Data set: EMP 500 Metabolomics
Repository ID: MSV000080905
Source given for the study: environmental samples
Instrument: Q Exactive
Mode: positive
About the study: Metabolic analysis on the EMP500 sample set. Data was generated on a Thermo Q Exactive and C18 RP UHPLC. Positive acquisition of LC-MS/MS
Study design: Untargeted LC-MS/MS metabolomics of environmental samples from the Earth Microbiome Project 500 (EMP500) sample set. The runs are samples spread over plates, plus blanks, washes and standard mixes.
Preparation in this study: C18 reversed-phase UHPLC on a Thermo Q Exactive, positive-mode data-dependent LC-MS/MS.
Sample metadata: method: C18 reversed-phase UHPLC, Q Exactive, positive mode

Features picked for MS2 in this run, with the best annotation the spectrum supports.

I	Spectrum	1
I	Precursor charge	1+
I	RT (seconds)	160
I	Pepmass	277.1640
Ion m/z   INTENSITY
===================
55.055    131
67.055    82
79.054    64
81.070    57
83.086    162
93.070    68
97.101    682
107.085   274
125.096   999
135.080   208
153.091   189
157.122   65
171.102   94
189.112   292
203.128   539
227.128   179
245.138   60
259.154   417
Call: Likely formula C13H24O6 ([M+H]+, ion C13H25O6+).
Possible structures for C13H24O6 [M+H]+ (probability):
- 9-O-(2,3-dihydroxypropyl) 1-O-methyl nonanedioate, COC(=O)CCCCCCCC(=O)OCC(O)CO (in silico): 14%
- other: 86%
Annotated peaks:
- 259.154 C13H23O5+ (H2O lost)
- 245.138 C12H21O5+ (CH4O lost)
- 227.128 C12H19O4+ (CH6O2 lost)
- 203.128 C10H19O4+ (C3H6O2 lost)
- 189.112 C9H17O4+ (C4H8O2 lost)
- 171.102 C9H15O3+
- 157.122 C9H17O2+
- 135.080 C9H11O+
- 125.096 C8H13O+
- 107.085 C8H11+
- 97.101 C7H13+
- 93.070 C7H9+
- 83.086 C6H11+
- 81.070 C6H9+
- 79.054 C6H7+
- 67.055 C5H7+
- 55.055 C4H7+

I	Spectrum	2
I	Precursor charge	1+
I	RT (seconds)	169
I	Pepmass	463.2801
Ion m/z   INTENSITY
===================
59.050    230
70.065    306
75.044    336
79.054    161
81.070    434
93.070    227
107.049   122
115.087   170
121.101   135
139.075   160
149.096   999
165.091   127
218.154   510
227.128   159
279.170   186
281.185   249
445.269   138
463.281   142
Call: Ion formula C25H39N2O6+; adduct and structure open.
Annotated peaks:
- 463.281 C25H39N2O6+ precursor
- 445.269 C25H37N2O5+ (H2O lost)
- 281.185 C15H25N2O3+
- 279.170 C15H23N2O3+
- 227.128 C12H19O4+
- 218.154 C14H20NO+
- 165.091 C10H13O2+
- 149.096 C10H13O+
- 139.075 C8H11O2+
- 121.101 C9H13+
- 115.087 C5H11N2O+
- 107.049 C7H7O+
- 93.070 C7H9+
- 81.070 C6H9+
- 79.054 C6H7+
- 75.044 C3H7O2+
- 70.065 C4H8N+
- 59.050 C3H7O+

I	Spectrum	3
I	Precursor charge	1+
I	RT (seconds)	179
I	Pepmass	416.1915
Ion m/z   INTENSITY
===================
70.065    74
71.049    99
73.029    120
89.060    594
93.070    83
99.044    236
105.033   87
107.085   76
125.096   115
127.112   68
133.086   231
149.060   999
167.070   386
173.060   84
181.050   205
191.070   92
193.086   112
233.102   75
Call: Likely formula C19H26O9 ([M+NH4]+, ion C19H30NO9+). Likely class: Benzene and substituted derivatives.
Possible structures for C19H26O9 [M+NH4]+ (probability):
- O=C(CCC(=O)OCCOCCOC(=O)c1ccccc1)OCCOCCO (in silico): 11%
- other: 89%
Annotated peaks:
- 233.102 C10H17O6+
- 193.086 C11H13O3+
- 191.070 C11H11O3+
- 181.050 C9H9O4+
- 173.060 C11H9O2+
- 167.070 C9H11O3+
- 149.060 C9H9O2+
- 133.086 C6H13O3+
- 127.112 C8H15O+
- 125.096 C8H13O+
- 107.085 C8H11+
- 105.033 C7H5O+
- 99.044 C5H7O2+
- 93.070 C7H9+
- 89.060 C4H9O2+
- 73.029 C3H5O2+
- 71.049 C4H7O+

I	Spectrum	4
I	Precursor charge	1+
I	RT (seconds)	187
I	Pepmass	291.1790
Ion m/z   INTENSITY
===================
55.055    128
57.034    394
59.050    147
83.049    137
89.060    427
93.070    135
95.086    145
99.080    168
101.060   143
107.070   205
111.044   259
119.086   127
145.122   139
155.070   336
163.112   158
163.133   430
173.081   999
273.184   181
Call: Likely formula C14H26O6 ([M+H]+, ion C14H27O6+).
Possible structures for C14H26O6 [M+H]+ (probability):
- 6-[2-(2-butoxyethoxy)ethoxy]-6-oxohexanoic acid, CCCCOCCOCCOC(=O)CCCCC(=O)O: 46%
- other: 54%
Annotated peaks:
- 173.081 C8H13O4+
- 163.133 C8H19O3+
- 163.112 C11H15O+
- 155.070 C8H11O3+
- 145.122 C8H17O2+
- 119.086 C9H11+
- 111.044 C6H7O2+
- 107.070 C4H11O3+
- 101.060 C5H9O2+
- 99.080 C6H11O+
- 95.086 C7H11+
- 93.070 C7H9+
- 89.060 C4H9O2+
- 83.049 C5H7O+
- 59.050 C3H7O+
- 57.034 C3H5O+
- 55.055 C4H7+

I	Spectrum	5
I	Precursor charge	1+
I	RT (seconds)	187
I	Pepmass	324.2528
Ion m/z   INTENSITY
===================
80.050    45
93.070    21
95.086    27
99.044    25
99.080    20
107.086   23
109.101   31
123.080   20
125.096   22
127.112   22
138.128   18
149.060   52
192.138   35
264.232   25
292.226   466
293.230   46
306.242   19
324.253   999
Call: Ion formula C19H34NO3+; adduct and structure open.
Annotated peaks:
- 324.253 C19H34NO3+ precursor
- 306.242 C19H32NO2+ (H2O lost)
- 292.226 C18H30NO2+ (CH4O lost)
- 264.232 C17H30NO+ (C2H4O2 lost)
- 192.138 C12H18NO+
- 149.060 C9H9O2+
- 127.112 C8H15O+
- 125.096 C8H13O+
- 123.080 C8H11O+
- 109.101 C8H13+
- 107.086 C8H11+
- 99.080 C6H11O+
- 99.044 C5H7O2+
- 95.086 C7H11+
- 93.070 C7H9+
- 80.050 C5H6N+

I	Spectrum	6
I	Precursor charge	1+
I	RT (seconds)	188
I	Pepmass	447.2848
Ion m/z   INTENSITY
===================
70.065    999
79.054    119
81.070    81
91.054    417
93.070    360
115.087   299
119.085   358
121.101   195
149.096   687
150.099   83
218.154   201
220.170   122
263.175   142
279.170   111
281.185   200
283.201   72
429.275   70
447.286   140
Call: Ion formula C25H39N2O5+; adduct and structure open.
Annotated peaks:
- 447.286 C25H39N2O5+ precursor
- 429.275 C25H37N2O4+ (H2O lost)
- 283.201 C15H27N2O3+
- 281.185 C15H25N2O3+
- 279.170 C15H23N2O3+
- 263.175 C15H23N2O2+
- 220.170 C14H22NO+
- 218.154 C14H20NO+
- 149.096 C10H13O+
- 121.101 C9H13+
- 119.085 C9H11+
- 115.087 C5H11N2O+
- 93.070 C7H9+
- 91.054 C7H7+
- 81.070 C6H9+
- 79.054 C6H7+
- 70.065 C4H8N+

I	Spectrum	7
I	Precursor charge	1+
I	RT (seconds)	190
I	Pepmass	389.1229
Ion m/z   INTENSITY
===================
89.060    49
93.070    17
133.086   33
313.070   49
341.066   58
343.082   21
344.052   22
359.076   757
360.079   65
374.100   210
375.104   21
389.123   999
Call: Likely formula C20H20O8 ([M+H]+, ion C20H21O8+). Likely class: Flavonoids.
Annotated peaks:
- 389.123 C20H21O8+ precursor
- 374.100 C19H18O8+•
- 359.076 C18H15O8+ (C2H6 lost)
- 341.066 C18H13O7+ (C2H8O lost)
- 313.070 C17H13O6+ (C3H8O2 lost)
- 133.086 C6H13O3+
- 89.060 C4H9O2+

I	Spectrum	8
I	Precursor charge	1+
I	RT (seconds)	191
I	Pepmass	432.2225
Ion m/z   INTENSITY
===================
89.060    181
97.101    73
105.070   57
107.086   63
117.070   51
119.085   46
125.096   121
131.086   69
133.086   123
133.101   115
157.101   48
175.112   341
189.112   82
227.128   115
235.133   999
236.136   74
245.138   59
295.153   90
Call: Likely formula C20H30O9 ([M+NH4]+, ion C20H34NO9+).
Annotated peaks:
- 295.153 C16H23O5+
- 245.138 C12H21O5+
- 235.133 C14H19O3+
- 227.128 C12H19O4+
- 189.112 C9H17O4+
- 175.112 C12H15O+
- 157.101 C12H13+
- 133.101 C10H13+
- 133.086 C6H13O3+
- 131.086 C10H11+
- 125.096 C8H13O+
- 119.085 C9H11+
- 117.070 C9H9+
- 107.086 C8H11+
- 105.070 C8H9+
- 97.101 C7H13+
- 89.060 C4H9O2+
